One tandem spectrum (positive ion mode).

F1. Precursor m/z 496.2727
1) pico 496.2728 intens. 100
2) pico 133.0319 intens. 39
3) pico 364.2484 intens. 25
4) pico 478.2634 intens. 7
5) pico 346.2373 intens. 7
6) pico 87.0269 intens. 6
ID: The ion is best explained as C26H42NO6S+. Retention time: 275 s.
Peaks:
87.0269 C4H7S+
133.0319 C5H9O2S+
346.2373 C21H32NO3+
364.2484 C21H34NO4+
478.2634 C26H40NO5S+ loss of H2O
496.2728 C26H42NO6S+ precursor

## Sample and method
Organism: Mus musculus
MS platform: Q Exactive
Material: feces
Health: healthy
Time: day 75
Method: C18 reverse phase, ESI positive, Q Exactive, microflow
Diet phase: returned to normal diet
Treatment: iron-deficient diet
Extract: methanol-water (4:1)
Project: 09182020 Mouse diet study microflow
Tags: feeding study, iron overload, iron deficiency, metals, iron
MassIVE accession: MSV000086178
